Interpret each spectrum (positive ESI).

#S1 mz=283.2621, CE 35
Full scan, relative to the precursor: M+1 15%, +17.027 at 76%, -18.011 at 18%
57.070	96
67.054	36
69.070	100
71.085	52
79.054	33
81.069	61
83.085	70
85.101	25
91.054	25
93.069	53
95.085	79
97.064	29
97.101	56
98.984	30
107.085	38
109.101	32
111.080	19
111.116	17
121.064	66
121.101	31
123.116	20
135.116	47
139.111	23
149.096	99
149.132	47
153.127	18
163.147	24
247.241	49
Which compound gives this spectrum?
Ion formula C18H35O2+; adduct and structure open. Class: Fatty Acyls. tR 1.8 min.
Assigned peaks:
m/z 247.241 C18H31+
m/z 153.127 C10H17O+
m/z 149.132 C11H17+
m/z 139.111 C9H15O+
m/z 135.116 C10H15+
m/z 123.116 C9H15+
m/z 121.101 C9H13+
m/z 111.116 C8H15+
m/z 111.080 C7H11O+
m/z 109.101 C8H13+
m/z 107.085 C8H11+
m/z 97.101 C7H13+
m/z 97.064 C6H9O+
m/z 95.085 C7H11+
m/z 93.069 C7H9+
m/z 91.054 C7H7+
m/z 85.101 C6H13+
m/z 83.085 C6H11+
m/z 81.069 C6H9+
m/z 79.054 C6H7+
m/z 71.085 C5H11+
m/z 69.070 C5H9+
m/z 67.054 C5H7+
m/z 57.070 C4H9+

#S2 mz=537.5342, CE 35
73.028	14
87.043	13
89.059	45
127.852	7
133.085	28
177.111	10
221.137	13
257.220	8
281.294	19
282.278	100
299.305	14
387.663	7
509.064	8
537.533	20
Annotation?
Ion C34H69N2O2+, likely [M+H]+ of C34H68N2O2; structure open. tR 0.2 min.
Assigned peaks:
m/z 537.533 precursor
m/z 299.305 C18H39N2O+
m/z 282.278 C18H36NO+
m/z 281.294 C18H37N2+
m/z 87.043 C4H7O2+
m/z 73.028 C3H5O2+
Candidates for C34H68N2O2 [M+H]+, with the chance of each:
N-[2-(hexadecanoylamino)ethyl]hexadecanamide, CCCCCCCCCCCCCCCC(=O)NCCNC(=O)CCCCCCCCCCCCCCC (0.38)
2-hexyl-N-[2-(2-hexyldecanoylamino)ethyl]decanamide, CCCCCCCCC(CCCCCC)C(=O)NCCNC(=O)C(CCCCCC)CCCCCCCC (0.05)
other (0.57)

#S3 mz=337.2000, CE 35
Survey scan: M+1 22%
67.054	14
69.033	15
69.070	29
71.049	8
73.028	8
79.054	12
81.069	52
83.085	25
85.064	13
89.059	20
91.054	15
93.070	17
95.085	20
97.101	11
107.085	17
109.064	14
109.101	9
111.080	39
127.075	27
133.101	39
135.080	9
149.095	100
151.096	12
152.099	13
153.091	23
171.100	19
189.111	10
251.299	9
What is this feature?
Ion formula C19H29O5+; adduct and structure open. tR 1.7 min.
Assigned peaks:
m/z 189.111 C9H17O4+
m/z 171.100 C9H15O3+
m/z 153.091 C9H13O2+
m/z 151.096 C6H15O4+
m/z 149.095 C10H13O+
m/z 135.080 C9H11O+
m/z 133.101 C10H13+
m/z 127.075 C7H11O2+
m/z 111.080 C7H11O+
m/z 109.101 C8H13+
m/z 109.064 C7H9O+
m/z 107.085 C8H11+
m/z 97.101 C7H13+
m/z 95.085 C7H11+
m/z 93.070 C7H9+
m/z 91.054 C7H7+
m/z 85.064 C5H9O+
m/z 83.085 C6H11+
m/z 81.069 C6H9+
m/z 79.054 C6H7+
m/z 73.028 C3H5O2+
m/z 71.049 C4H7O+
m/z 69.070 C5H9+
m/z 69.033 C4H5O+
m/z 67.054 C5H7+

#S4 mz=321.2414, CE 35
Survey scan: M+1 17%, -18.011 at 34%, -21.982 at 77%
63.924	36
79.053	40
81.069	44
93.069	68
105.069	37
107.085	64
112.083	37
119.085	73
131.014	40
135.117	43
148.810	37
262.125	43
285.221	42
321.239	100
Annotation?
Ion formula C20H33O3+; adduct and structure open. tR 1.7 min.
Assigned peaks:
m/z 321.239 precursor
m/z 135.117 C10H15+
m/z 119.085 C9H11+
m/z 107.085 C8H11+
m/z 105.069 C8H9+
m/z 93.069 C7H9+
m/z 81.069 C6H9+
m/z 79.053 C6H7+

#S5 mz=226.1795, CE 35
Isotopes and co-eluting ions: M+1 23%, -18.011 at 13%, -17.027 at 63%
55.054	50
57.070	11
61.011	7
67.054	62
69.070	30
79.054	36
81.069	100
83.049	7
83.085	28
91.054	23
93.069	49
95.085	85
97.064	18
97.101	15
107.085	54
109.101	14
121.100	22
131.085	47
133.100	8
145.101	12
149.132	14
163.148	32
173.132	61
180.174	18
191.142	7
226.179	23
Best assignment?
Ion formula C13H24NO2+; adduct and structure open. tR 1.7 min.
Assigned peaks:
m/z 226.179 precursor
m/z 191.142 C13H19O+
m/z 180.174 C12H22N+
m/z 173.132 C13H17+
m/z 163.148 C12H19+
m/z 149.132 C11H17+
m/z 145.101 C11H13+
m/z 133.100 C10H13+
m/z 131.085 C10H11+
m/z 121.100 C9H13+
m/z 109.101 C8H13+
m/z 107.085 C8H11+
m/z 97.101 C7H13+
m/z 97.064 C6H9O+
m/z 95.085 C7H11+
m/z 93.069 C7H9+
m/z 91.054 C7H7+
m/z 83.085 C6H11+
m/z 83.049 C5H7O+
m/z 81.069 C6H9+
m/z 79.054 C6H7+
m/z 69.070 C5H9+
m/z 67.054 C5H7+
m/z 57.070 C4H9+
m/z 55.054 C4H7+

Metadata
Sample origin: Homo sapiens
Instrument: Obitrap ID-X Tribrid
Method: HILIC, positive ESI, metabolomics
Decomposition stage: Skeletonised
Time: 790 days post-mortem
Material: tibial bone
Clinical group: deceased body donor
Title: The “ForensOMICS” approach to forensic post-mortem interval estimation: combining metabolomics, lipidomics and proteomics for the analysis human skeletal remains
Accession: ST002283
